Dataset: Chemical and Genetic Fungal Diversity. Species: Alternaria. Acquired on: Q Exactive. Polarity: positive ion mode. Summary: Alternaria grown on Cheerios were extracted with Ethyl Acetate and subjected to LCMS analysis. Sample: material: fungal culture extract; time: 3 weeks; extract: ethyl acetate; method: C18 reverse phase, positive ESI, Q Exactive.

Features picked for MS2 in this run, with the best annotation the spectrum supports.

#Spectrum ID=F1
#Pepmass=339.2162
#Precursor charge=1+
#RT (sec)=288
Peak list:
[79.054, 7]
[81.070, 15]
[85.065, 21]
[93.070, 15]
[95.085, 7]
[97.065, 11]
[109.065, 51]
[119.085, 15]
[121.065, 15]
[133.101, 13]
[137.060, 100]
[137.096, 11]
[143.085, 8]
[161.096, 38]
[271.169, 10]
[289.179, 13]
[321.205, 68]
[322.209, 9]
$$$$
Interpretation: The ion is C19H31O5+.
Annotated peaks: 79.054 = C6H7+ | 81.070 = C6H9+ | 85.065 = C5H9O+ | 93.070 = C7H9+ | 95.085 = C7H11+ | 97.065 = C6H9O+ | 109.065 = C7H9O+ | 119.085 = C9H11+ | 121.065 = C8H9O+ | 133.101 = C10H13+ | 137.060 = C8H9O2+ | 137.096 = C9H13O+ | 143.085 = C11H11+ (loss of C8H20O5) | 161.096 = C11H13O+ (loss of C8H18O4) | 271.169 = C18H23O2+ (loss of CH8O3) | 289.179 = C18H25O3+ (loss of CH6O2) | 321.205 = C19H29O4+ (loss of H2O)

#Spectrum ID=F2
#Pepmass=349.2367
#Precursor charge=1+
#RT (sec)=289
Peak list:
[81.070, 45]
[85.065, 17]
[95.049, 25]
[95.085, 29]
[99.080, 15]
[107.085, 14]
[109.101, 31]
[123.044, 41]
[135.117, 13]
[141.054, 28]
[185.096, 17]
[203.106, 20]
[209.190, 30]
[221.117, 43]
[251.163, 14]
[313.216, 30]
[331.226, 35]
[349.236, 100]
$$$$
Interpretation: The ion is C21H33O4+.
Annotated peaks: 81.070 = C6H9+ | 85.065 = C5H9O+ | 95.049 = C6H7O+ | 95.085 = C7H11+ | 99.080 = C6H11O+ | 107.085 = C8H11+ | 109.101 = C8H13+ | 123.044 = C7H7O2+ | 135.117 = C10H15+ | 141.054 = C7H9O3+ | 185.096 = C13H13O+ (loss of C8H20O3) | 203.106 = C13H15O2+ (loss of C8H18O2) | 209.190 = C14H25O+ (loss of C7H8O3) | 221.117 = C13H17O3+ (loss of C8H16O) | 251.163 = C15H23O3+ (loss of C6H10O) | 313.216 = C21H29O2+ (loss of 2 H2O) | 331.226 = C21H31O3+ (loss of H2O) | 349.236 = C21H33O4+ (precursor)

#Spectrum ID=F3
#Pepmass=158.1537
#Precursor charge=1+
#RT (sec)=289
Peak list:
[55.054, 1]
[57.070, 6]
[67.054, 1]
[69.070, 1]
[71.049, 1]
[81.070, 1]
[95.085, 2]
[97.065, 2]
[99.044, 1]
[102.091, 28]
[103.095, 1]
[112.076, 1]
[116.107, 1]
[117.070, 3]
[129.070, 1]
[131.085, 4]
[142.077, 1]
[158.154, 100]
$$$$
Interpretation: Ion C9H20NO+, likely [M+H]+ of C9H19NO; structure open.
Annotated peaks: 57.070 = C4H9+ (loss of C5H11NO) | 81.070 = C6H9+ (loss of C3H11NO) | 95.085 = C7H11+ (loss of C2H9NO) | 102.091 = C5H12NO+ (loss of C4H8) | 158.154 = C9H20NO+ (precursor)

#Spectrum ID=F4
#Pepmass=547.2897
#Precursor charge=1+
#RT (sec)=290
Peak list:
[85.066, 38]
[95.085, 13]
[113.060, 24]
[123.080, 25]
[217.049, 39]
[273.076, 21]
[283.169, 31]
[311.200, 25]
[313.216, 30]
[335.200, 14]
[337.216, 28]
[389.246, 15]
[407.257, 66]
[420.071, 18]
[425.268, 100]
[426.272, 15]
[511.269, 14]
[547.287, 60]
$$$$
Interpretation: Tentative composition C30H43O9+.
Annotated peaks: 85.066 = C5H9O+ | 95.085 = C7H11+ | 113.060 = C6H9O2+ | 123.080 = C8H11O+ | 217.049 = C12H9O4+ | 273.076 = C15H13O5+ | 283.169 = C19H23O2+ | 311.200 = C21H27O2+ | 313.216 = C21H29O2+ | 335.200 = C23H27O2+ | 337.216 = C23H29O2+ | 389.246 = C27H33O2+ (loss of C3H10O7) | 407.257 = C27H35O3+ (loss of C3H8O6) | 425.268 = C27H37O4+ (loss of C3H6O5) | 511.269 = C30H39O7+ (loss of 2 H2O) | 547.287 = C30H43O9+ (precursor)

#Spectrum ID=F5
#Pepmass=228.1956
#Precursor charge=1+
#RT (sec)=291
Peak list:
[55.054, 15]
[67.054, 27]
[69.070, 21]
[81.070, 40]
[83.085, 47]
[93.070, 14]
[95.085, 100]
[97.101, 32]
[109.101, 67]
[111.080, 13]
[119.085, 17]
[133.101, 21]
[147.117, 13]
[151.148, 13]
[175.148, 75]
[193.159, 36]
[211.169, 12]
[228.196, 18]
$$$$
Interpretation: The ion is C13H26NO2+.
Annotated peaks: 55.054 = C4H7+ (loss of C9H19NO2) | 67.054 = C5H7+ (loss of C8H19NO2) | 69.070 = C5H9+ (loss of C8H17NO2) | 81.070 = C6H9+ (loss of C7H17NO2) | 83.085 = C6H11+ (loss of C7H15NO2) | 93.070 = C7H9+ (loss of C6H17NO2) | 95.085 = C7H11+ (loss of C6H15NO2) | 97.101 = C7H13+ (loss of C6H13NO2) | 109.101 = C8H13+ (loss of C5H13NO2) | 111.080 = C7H11O+ (loss of C6H15NO) | 119.085 = C9H11+ (loss of C4H15NO2) | 133.101 = C10H13+ (loss of C3H13NO2) | 147.117 = C11H15+ (loss of C2H11NO2) | 151.148 = C11H19+ (loss of C2H7NO2) | 175.148 = C13H19+ (loss of 2 H2O + NH3) | 193.159 = C13H21O+ (loss of H2O + NH3) | 211.169 = C13H23O2+ (loss of NH3) | 228.196 = C13H26NO2+ (precursor)

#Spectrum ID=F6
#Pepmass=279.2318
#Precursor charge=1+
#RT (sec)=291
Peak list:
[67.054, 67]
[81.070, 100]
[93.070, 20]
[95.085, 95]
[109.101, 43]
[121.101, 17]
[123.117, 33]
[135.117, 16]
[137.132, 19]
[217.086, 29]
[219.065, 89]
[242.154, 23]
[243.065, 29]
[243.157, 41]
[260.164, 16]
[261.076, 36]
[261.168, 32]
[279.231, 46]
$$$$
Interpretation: The ion is C18H31O2+.
Annotated peaks: 67.054 = C5H7+ | 81.070 = C6H9+ (loss of C12H22O2) | 93.070 = C7H9+ (loss of C11H22O2) | 95.085 = C7H11+ (loss of C11H20O2) | 109.101 = C8H13+ (loss of C10H18O2) | 123.117 = C9H15+ (loss of C9H16O2) | 135.117 = C10H15+ (loss of C8H16O2) | 137.132 = C10H17+ (loss of C8H14O2) | 279.231 = C18H31O2+ (precursor)

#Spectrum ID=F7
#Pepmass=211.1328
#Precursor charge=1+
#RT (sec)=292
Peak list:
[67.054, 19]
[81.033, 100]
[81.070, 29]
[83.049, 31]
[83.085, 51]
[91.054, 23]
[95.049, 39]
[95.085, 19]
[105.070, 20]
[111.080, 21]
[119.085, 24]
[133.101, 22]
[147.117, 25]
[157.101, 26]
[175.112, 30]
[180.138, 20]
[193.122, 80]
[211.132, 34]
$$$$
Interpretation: The ion is C12H19O3+.
Annotated peaks: 67.054 = C5H7+ (loss of C7H12O3) | 81.033 = C5H5O+ (loss of C7H14O2) | 81.070 = C6H9+ (loss of C6H10O3) | 83.049 = C5H7O+ (loss of C7H12O2) | 83.085 = C6H11+ (loss of C6H8O3) | 91.054 = C7H7+ (loss of C5H12O3) | 95.049 = C6H7O+ (loss of C6H12O2) | 95.085 = C7H11+ (loss of C5H8O3) | 105.070 = C8H9+ (loss of C4H10O3) | 111.080 = C7H11O+ (loss of C5H8O2) | 119.085 = C9H11+ (loss of C3H8O3) | 133.101 = C10H13+ (loss of C2H6O3) | 147.117 = C11H15+ (loss of CH2O2 + H2O) | 157.101 = C12H13+ (loss of 3 H2O) | 175.112 = C12H15O+ (loss of 2 H2O) | 193.122 = C12H17O2+ (loss of H2O) | 211.132 = C12H19O3+ (precursor)

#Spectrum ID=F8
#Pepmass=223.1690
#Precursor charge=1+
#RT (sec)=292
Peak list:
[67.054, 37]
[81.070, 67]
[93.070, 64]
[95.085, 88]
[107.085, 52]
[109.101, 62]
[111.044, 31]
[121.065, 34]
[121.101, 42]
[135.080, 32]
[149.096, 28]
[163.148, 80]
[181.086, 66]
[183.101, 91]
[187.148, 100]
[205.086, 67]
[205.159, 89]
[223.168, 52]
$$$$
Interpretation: The ion is C14H23O2+.
Annotated peaks: 67.054 = C5H7+ (loss of C9H16O2) | 81.070 = C6H9+ (loss of C8H14O2) | 93.070 = C7H9+ (loss of C7H14O2) | 95.085 = C7H11+ (loss of C7H12O2) | 107.085 = C8H11+ (loss of C6H12O2) | 109.101 = C8H13+ (loss of C6H10O2) | 111.044 = C6H7O2+ (loss of C8H16) | 121.065 = C8H9O+ (loss of C6H14O) | 135.080 = C9H11O+ (loss of C5H12O) | 149.096 = C10H13O+ (loss of C4H10O) | 163.148 = C12H19+ (loss of C2H4O2) | 187.148 = C14H19+ (loss of 2 H2O) | 205.159 = C14H21O+ (loss of H2O) | 223.168 = C14H23O2+ (precursor)

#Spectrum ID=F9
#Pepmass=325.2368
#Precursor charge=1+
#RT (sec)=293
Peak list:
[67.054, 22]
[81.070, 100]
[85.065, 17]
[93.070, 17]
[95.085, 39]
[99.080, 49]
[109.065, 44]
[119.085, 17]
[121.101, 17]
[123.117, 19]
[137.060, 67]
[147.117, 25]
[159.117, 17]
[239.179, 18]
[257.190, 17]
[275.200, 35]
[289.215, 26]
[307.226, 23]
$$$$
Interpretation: The ion is C19H33O4+.
Annotated peaks: 67.054 = C5H7+ | 81.070 = C6H9+ | 85.065 = C5H9O+ | 93.070 = C7H9+ | 95.085 = C7H11+ | 99.080 = C6H11O+ | 109.065 = C7H9O+ | 119.085 = C9H11+ | 123.117 = C9H15+ | 137.060 = C8H9O2+ (loss of C11H24O2) | 147.117 = C11H15+ (loss of C8H18O4) | 159.117 = C12H15+ (loss of C7H18O4) | 239.179 = C18H23+ (loss of CH10O4) | 257.190 = C18H25O+ (loss of CH8O3) | 275.200 = C18H27O2+ (loss of CH6O2) | 289.215 = C19H29O2+ (loss of 2 H2O) | 307.226 = C19H31O3+ (loss of H2O)

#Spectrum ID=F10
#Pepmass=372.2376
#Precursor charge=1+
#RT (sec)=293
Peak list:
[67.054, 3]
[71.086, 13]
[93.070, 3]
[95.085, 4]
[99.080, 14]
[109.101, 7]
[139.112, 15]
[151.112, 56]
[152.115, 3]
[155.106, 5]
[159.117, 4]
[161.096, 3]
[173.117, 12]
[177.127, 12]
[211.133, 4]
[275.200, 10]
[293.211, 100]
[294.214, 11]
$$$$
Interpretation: The ion is C19H34NO6+. This ion alone may not settle the call.
Annotated peaks: 71.086 = C5H11+ | 95.085 = C7H11+ | 99.080 = C6H11O+ | 109.101 = C8H13+ | 139.112 = C9H15O+ | 151.112 = C10H15O+ | 155.106 = C9H15O2+ | 159.117 = C12H15+ | 173.117 = C9H17O3+ (loss of C10H17NO3) | 177.127 = C12H17O+ (loss of C7H17NO5) | 275.200 = C18H27O2+ (loss of CH7NO4) | 293.211 = C18H29O3+ (loss of CH5NO3)

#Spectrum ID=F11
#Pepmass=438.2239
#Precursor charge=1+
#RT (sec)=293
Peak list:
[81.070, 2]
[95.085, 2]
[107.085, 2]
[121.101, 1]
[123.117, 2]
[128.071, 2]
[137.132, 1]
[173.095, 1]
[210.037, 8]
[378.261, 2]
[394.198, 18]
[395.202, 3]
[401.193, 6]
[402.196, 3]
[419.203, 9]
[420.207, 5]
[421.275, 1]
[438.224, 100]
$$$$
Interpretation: Ion C24H33NNaO5+, likely [M+Na]+ of C24H33NO5; structure open.
Annotated peaks: 81.070 = C6H9+ | 95.085 = C7H11+ | 107.085 = C8H11+ | 123.117 = C9H15+ | 128.071 = C6H10NO2+ | 137.132 = C10H17+ | 173.095 = C12H13O+ | 210.037 = C7H9NNaO5+ | 394.198 = C22H29NNaO4+ (loss of C2H4O) | 438.224 = C24H33NNaO5+ (precursor)

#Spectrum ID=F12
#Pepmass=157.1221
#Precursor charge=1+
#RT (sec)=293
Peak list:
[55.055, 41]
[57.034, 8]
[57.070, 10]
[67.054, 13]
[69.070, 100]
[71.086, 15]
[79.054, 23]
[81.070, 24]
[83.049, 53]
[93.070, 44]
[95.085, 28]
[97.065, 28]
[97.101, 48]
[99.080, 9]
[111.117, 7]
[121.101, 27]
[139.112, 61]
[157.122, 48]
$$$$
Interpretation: The ion is C9H17O2+. Likely class: Lactones.
Annotated peaks: 55.055 = C4H7+ (loss of C5H10O2) | 57.034 = C3H5O+ (loss of C6H12O) | 57.070 = C4H9+ (loss of C5H8O2) | 67.054 = C5H7+ (loss of C4H10O2) | 69.070 = C5H9+ (loss of C4H8O2) | 71.086 = C5H11+ (loss of C4H6O2) | 79.054 = C6H7+ (loss of C3H10O2) | 81.070 = C6H9+ (loss of C3H8O2) | 83.049 = C5H7O+ (loss of C4H10O) | 93.070 = C7H9+ (loss of C2H8O2) | 95.085 = C7H11+ (loss of C2H6O2) | 97.065 = C6H9O+ (loss of C3H8O) | 97.101 = C7H13+ (loss of C2H4O2) | 99.080 = C6H11O+ (loss of C3H6O) | 111.117 = C8H15+ (loss of CH2O2) | 139.112 = C9H15O+ (loss of H2O) | 157.122 = C9H17O2+ (precursor)

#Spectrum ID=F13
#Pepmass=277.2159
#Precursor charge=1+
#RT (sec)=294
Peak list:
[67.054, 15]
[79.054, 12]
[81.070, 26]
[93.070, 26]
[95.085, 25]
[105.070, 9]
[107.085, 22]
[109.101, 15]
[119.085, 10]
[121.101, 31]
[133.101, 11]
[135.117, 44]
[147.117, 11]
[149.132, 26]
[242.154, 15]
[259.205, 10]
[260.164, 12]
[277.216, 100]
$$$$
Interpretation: The ion is C18H29O2+.
Annotated peaks: 67.054 = C5H7+ | 79.054 = C6H7+ (loss of C12H22O2) | 81.070 = C6H9+ (loss of C12H20O2) | 93.070 = C7H9+ (loss of C11H20O2) | 95.085 = C7H11+ (loss of C11H18O2) | 105.070 = C8H9+ (loss of C10H20O2) | 107.085 = C8H11+ (loss of C10H18O2) | 109.101 = C8H13+ (loss of C10H16O2) | 119.085 = C9H11+ (loss of C9H18O2) | 133.101 = C10H13+ (loss of C8H16O2) | 135.117 = C10H15+ (loss of C8H14O2) | 147.117 = C11H15+ (loss of C7H14O2) | 149.132 = C11H17+ (loss of C7H12O2) | 259.205 = C18H27O+ (loss of H2O) | 277.216 = C18H29O2+ (precursor)

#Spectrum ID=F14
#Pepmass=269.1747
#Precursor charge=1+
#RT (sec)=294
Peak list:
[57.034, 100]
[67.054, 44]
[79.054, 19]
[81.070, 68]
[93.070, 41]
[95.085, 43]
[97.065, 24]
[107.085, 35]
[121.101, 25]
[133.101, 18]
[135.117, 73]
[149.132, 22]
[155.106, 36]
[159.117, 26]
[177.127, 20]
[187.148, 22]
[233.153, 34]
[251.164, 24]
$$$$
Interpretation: The ion is C15H25O4+.
Annotated peaks: 57.034 = C3H5O+ | 67.054 = C5H7+ | 79.054 = C6H7+ (loss of C9H18O4) | 81.070 = C6H9+ (loss of C9H16O4) | 93.070 = C7H9+ (loss of C8H16O4) | 95.085 = C7H11+ (loss of C8H14O4) | 97.065 = C6H9O+ (loss of C9H16O3) | 107.085 = C8H11+ (loss of C7H14O4) | 133.101 = C10H13+ (loss of C5H12O4) | 135.117 = C10H15+ (loss of C5H10O4) | 149.132 = C11H17+ (loss of C4H8O4) | 155.106 = C9H15O2+ (loss of C6H10O2) | 159.117 = C12H15+ (loss of C3H10O4) | 177.127 = C12H17O+ (loss of C3H8O3) | 187.148 = C14H19+ (loss of CH6O4) | 233.153 = C15H21O2+ (loss of 2 H2O) | 251.164 = C15H23O3+ (loss of H2O)

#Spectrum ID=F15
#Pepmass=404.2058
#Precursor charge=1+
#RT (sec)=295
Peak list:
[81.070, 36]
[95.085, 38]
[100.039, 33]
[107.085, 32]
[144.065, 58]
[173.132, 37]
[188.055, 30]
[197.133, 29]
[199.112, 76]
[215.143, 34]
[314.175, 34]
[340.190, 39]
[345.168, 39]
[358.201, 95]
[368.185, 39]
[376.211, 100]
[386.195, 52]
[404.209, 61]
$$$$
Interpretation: Unknown.

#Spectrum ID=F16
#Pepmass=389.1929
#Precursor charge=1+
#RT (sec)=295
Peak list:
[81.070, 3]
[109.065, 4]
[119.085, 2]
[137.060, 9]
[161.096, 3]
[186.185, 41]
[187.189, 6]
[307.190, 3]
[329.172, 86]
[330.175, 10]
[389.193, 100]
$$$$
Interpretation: Ion C20H30NaO6+, likely [M+Na]+ of C20H30O6; structure open.
Annotated peaks: 109.065 = C7H9O+ | 137.060 = C8H9O2+ | 329.172 = C18H26NaO4+ (loss of C2H4O2) | 389.193 = C20H30NaO6+ (precursor)
Possible structures for C20H30O6 [M+Na]+ (probability): CC=CC(CC1C(=O)C=CC1(O)CCCCCCCC(=O)O)OC(C)=O: 0.18 | CCC1=C(COC(C)=O)C(=O)C(C)(C=C(C)C(OC(C)=O)C(C)CC)O1: 0.10 | none of these: 0.72

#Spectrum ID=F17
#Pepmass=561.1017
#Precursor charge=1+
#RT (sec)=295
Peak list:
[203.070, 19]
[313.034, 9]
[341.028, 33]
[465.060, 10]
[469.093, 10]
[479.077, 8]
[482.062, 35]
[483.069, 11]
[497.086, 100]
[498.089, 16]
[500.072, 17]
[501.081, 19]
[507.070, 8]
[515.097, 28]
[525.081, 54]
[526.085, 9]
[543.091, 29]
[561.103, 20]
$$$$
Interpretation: Ion C29H21O12+, likely [M+H]+ of C29H20O12; structure open.
Annotated peaks: 203.070 = C12H11O3+ | 313.034 = C16H9O7+ | 341.028 = C17H9O8+ | 479.077 = C28H15O8+ (loss of CH6O4) | 482.062 = C27H14O9+• | 497.086 = C28H17O9+ (loss of CH2O2 + H2O) | 500.072 = C27H16O10+• | 501.081 = C27H17O10+ (loss of C2H4O2) | 507.070 = C29H15O9+ (loss of 3 H2O) | 515.097 = C28H19O10+ (loss of CH2O2) | 525.081 = C29H17O10+ (loss of 2 H2O) | 543.091 = C29H19O11+ (loss of H2O) | 561.103 = C29H21O12+ (precursor)

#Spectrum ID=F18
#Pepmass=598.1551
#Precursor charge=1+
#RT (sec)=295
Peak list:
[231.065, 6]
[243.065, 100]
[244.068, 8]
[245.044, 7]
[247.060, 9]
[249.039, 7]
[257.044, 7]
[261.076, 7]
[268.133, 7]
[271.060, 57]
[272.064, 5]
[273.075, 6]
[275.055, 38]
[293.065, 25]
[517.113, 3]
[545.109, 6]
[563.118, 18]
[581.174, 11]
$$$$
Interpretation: Ion C29H28NO13+, likely [M+NH4]+ of C29H24O13; structure open.
Annotated peaks: 231.065 = C13H11O4+ | 243.065 = C14H11O4+ | 245.044 = C13H9O5+ | 247.060 = C13H11O5+ | 249.039 = C12H9O6+ | 257.044 = C14H9O5+ | 261.076 = C14H13O5+ | 268.133 = C17H18NO2+ | 271.060 = C15H11O5+ | 273.075 = C15H13O5+ | 275.055 = C14H11O6+ | 293.065 = C14H13O7+ | 545.109 = C29H21O11+ (loss of 2 H2O + NH3) | 563.118 = C29H23O12+ (loss of H2O + NH3)

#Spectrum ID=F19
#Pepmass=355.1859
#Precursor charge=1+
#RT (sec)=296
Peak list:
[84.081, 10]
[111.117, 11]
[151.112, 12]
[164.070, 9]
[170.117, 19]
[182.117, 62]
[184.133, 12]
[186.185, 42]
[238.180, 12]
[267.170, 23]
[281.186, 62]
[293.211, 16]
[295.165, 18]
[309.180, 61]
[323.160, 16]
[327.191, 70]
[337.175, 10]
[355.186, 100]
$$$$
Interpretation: Ion C17H27N2O6+, likely [M+H]+ of C17H26N2O6; structure open.
Annotated peaks: 84.081 = C5H10N+ | 111.117 = C8H15+ | 151.112 = C10H15O+ | 164.070 = C9H10NO2+ (loss of C8H17NO4) | 170.117 = C9H16NO2+ (loss of C8H11NO4) | 182.117 = C10H16NO2+ (loss of C7H11NO4) | 184.133 = C10H18NO2+ (loss of C7H9NO4) | 186.185 = C11H24NO+ (loss of C6H3NO5) | 238.180 = C14H24NO2+ (loss of C3H3NO4) | 267.170 = C14H23N2O3+ (loss of C3H4O3) | 281.186 = C15H25N2O3+ (loss of C2H2O3) | 295.165 = C15H23N2O4+ (loss of C2H4O2) | 309.180 = C16H25N2O4+ (loss of CH2O2) | 323.160 = C16H23N2O5+ (loss of CH4O) | 327.191 = C16H27N2O5+ (loss of CO) | 337.175 = C17H25N2O5+ (loss of H2O) | 355.186 = C17H27N2O6+ (precursor)

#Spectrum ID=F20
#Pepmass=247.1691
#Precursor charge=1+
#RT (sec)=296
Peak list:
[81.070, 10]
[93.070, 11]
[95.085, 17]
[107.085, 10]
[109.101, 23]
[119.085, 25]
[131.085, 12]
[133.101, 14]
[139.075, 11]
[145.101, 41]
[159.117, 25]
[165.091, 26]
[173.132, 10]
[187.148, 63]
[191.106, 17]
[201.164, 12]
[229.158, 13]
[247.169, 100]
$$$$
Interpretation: The ion is C16H23O2+.
Annotated peaks: 81.070 = C6H9+ (loss of C10H14O2) | 93.070 = C7H9+ (loss of C9H14O2) | 95.085 = C7H11+ (loss of C9H12O2) | 107.085 = C8H11+ (loss of C8H12O2) | 109.101 = C8H13+ (loss of C8H10O2) | 119.085 = C9H11+ (loss of C7H12O2) | 131.085 = C10H11+ (loss of C6H12O2) | 133.101 = C10H13+ (loss of C6H10O2) | 139.075 = C8H11O2+ (loss of C8H12) | 145.101 = C11H13+ (loss of C5H10O2) | 159.117 = C12H15+ (loss of C4H8O2) | 165.091 = C10H13O2+ (loss of C6H10) | 173.132 = C13H17+ (loss of C3H6O2) | 187.148 = C14H19+ (loss of C2H4O2) | 191.106 = C12H15O2+ (loss of C4H8) | 201.164 = C15H21+ (loss of CH2O2) | 229.158 = C16H21O+ (loss of H2O) | 247.169 = C16H23O2+ (precursor)

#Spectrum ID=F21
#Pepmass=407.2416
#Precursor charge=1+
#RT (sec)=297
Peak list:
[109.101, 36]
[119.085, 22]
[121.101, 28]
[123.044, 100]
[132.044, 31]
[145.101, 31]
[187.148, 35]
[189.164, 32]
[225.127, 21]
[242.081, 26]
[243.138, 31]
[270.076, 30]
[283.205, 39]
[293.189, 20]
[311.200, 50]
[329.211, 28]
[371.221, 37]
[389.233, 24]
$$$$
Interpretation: Ion C23H35O6+, likely [M+H]+ of C23H34O6; structure open.
Annotated peaks: 109.101 = C8H13+ | 119.085 = C9H11+ | 123.044 = C7H7O2+ | 145.101 = C11H13+ | 187.148 = C14H19+ | 189.164 = C14H21+ | 243.138 = C16H19O2+ (loss of C7H16O4) | 283.205 = C20H27O+ (loss of C3H8O5) | 293.189 = C21H25O+ (loss of C2H10O5) | 311.200 = C21H27O2+ (loss of C2H8O4) | 329.211 = C21H29O3+ (loss of C2H6O3) | 371.221 = C23H31O4+ (loss of 2 H2O) | 389.233 = C23H33O5+ (loss of H2O)

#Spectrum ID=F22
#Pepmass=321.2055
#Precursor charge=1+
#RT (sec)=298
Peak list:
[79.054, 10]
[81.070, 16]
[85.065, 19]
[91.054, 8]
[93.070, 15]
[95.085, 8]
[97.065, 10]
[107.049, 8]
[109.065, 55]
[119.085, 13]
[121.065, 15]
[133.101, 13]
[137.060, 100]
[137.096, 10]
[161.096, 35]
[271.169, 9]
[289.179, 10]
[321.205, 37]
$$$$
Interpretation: The ion is C19H29O4+.
Annotated peaks: 79.054 = C6H7+ | 81.070 = C6H9+ | 85.065 = C5H9O+ | 91.054 = C7H7+ | 93.070 = C7H9+ | 95.085 = C7H11+ | 97.065 = C6H9O+ | 107.049 = C7H7O+ | 109.065 = C7H9O+ | 119.085 = C9H11+ | 121.065 = C8H9O+ | 133.101 = C10H13+ (loss of C9H16O4) | 137.060 = C8H9O2+ (loss of C11H20O2) | 137.096 = C9H13O+ (loss of C10H16O3) | 161.096 = C11H13O+ (loss of C8H16O3) | 271.169 = C18H23O2+ (loss of CH6O2) | 289.179 = C18H25O3+ (loss of CH4O) | 321.205 = C19H29O4+ (precursor)

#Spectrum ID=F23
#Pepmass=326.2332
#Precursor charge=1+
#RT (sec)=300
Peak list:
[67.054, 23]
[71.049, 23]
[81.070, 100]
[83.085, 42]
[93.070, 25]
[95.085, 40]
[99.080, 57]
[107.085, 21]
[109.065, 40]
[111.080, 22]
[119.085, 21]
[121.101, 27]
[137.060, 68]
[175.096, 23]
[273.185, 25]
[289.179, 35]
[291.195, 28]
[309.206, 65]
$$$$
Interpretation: Ion C18H32NO4+, likely [M+NH4]+ of C18H28O4; structure open.
Annotated peaks: 67.054 = C5H7+ | 71.049 = C4H7O+ | 81.070 = C6H9+ | 83.085 = C6H11+ | 93.070 = C7H9+ | 95.085 = C7H11+ | 99.080 = C6H11O+ | 107.085 = C8H11+ | 109.065 = C7H9O+ | 111.080 = C7H11O+ | 119.085 = C9H11+ | 137.060 = C8H9O2+ (loss of C10H23NO2) | 175.096 = C8H15O4+ (loss of C10H17N) | 273.185 = C18H25O2+ (loss of 2 H2O + NH3) | 291.195 = C18H27O3+ (loss of H2O + NH3) | 309.206 = C18H29O4+ (loss of NH3)

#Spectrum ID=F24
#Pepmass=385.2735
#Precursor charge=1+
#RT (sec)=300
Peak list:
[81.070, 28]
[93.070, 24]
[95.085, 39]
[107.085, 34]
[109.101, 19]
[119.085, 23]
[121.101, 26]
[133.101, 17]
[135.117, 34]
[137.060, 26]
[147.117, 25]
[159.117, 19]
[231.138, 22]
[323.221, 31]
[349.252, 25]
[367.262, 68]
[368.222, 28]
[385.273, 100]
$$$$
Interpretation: The ion is C25H37O3+.
Annotated peaks: 81.070 = C6H9+ | 93.070 = C7H9+ | 95.085 = C7H11+ | 107.085 = C8H11+ | 109.101 = C8H13+ | 119.085 = C9H11+ | 133.101 = C10H13+ | 135.117 = C10H15+ | 137.060 = C8H9O2+ | 147.117 = C11H15+ | 159.117 = C12H15+ | 231.138 = C15H19O2+ (loss of C10H18O) | 349.252 = C25H33O+ (loss of 2 H2O) | 367.262 = C25H35O2+ (loss of H2O) | 385.273 = C25H37O3+ (precursor)

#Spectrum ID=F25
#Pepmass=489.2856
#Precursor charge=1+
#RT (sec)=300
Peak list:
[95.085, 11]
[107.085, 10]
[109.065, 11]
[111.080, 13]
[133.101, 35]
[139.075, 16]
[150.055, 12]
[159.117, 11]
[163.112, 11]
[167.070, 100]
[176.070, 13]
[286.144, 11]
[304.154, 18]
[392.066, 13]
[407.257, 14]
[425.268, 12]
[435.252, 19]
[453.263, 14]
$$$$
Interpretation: The ion is C28H41O7+.
Annotated peaks: 95.085 = C7H11+ | 107.085 = C8H11+ | 109.065 = C7H9O+ | 111.080 = C7H11O+ | 133.101 = C10H13+ | 139.075 = C8H11O2+ | 159.117 = C12H15+ | 163.112 = C11H15O+ | 167.070 = C9H11O3+ | 407.257 = C27H35O3+ (loss of CH6O4) | 425.268 = C27H37O4+ (loss of CH2O2 + H2O) | 435.252 = C28H35O4+ (loss of 3 H2O) | 453.263 = C28H37O5+ (loss of 2 H2O)

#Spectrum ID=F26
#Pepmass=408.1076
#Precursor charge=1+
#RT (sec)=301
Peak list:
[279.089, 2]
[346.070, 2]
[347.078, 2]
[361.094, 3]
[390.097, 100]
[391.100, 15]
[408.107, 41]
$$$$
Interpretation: Tentative composition C22H18NO7+.
Annotated peaks: 390.097 = C22H16NO6+ (loss of H2O) | 408.107 = C22H18NO7+ (precursor)

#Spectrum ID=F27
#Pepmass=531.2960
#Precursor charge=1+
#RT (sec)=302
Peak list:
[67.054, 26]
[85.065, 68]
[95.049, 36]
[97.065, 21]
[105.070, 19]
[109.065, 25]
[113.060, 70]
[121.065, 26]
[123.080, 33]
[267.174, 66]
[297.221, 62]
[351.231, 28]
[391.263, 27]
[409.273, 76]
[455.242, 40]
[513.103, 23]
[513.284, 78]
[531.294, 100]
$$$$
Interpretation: The ion is C30H43O8+.
Annotated peaks: 67.054 = C5H7+ | 85.065 = C5H9O+ | 95.049 = C6H7O+ | 97.065 = C6H9O+ | 105.070 = C8H9+ | 109.065 = C7H9O+ | 113.060 = C6H9O2+ | 121.065 = C8H9O+ | 123.080 = C8H11O+ | 267.174 = C19H23O+ | 297.221 = C21H29O+ | 351.231 = C24H31O2+ (loss of C6H12O6) | 391.263 = C27H35O2+ (loss of C3H8O6) | 409.273 = C27H37O3+ (loss of C3H6O5) | 455.242 = C27H35O6+ (loss of C3H8O2) | 513.284 = C30H41O7+ (loss of H2O) | 531.294 = C30H43O8+ (precursor)

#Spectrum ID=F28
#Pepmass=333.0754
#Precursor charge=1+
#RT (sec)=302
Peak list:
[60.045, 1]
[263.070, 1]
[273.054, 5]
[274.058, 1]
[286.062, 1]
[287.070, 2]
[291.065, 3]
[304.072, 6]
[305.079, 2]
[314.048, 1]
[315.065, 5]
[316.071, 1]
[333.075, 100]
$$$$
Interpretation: Tentative composition C20H13O5+.
Annotated peaks: 263.070 = C17H11O3+ (loss of C3H2O2) | 287.070 = C19H11O3+ (loss of CH2O2) | 291.065 = C18H11O4+ (loss of C2H2O) | 304.072 = C19H12O4+• | 315.065 = C20H11O4+ (loss of H2O) | 333.075 = C20H13O5+ (precursor)

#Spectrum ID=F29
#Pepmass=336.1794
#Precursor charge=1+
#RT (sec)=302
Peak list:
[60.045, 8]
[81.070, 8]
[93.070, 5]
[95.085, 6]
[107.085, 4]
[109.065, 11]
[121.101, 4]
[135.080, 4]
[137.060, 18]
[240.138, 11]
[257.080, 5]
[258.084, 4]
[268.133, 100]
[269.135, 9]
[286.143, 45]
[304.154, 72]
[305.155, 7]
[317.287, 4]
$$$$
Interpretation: Ion C18H26NO5+, likely [M+H]+ of C18H25NO5; structure open.
Annotated peaks: 60.045 = C2H6NO+ | 81.070 = C6H9+ | 93.070 = C7H9+ | 95.085 = C7H11+ | 107.085 = C8H11+ | 109.065 = C7H9O+ | 137.060 = C8H9O2+ (loss of C10H17NO3) | 240.138 = C16H18NO+ (loss of C2H8O4) | 268.133 = C17H18NO2+ (loss of CH8O3) | 286.143 = C17H20NO3+ (loss of CH6O2) | 304.154 = C17H22NO4+ (loss of CH4O)
Possible structures for C18H25NO5 [M+H]+ (probability): COc1c2c(nc3occc13)C(CCC(C)(C)O)(OC)C(O)CC2: 0.29 | none of these: 0.71
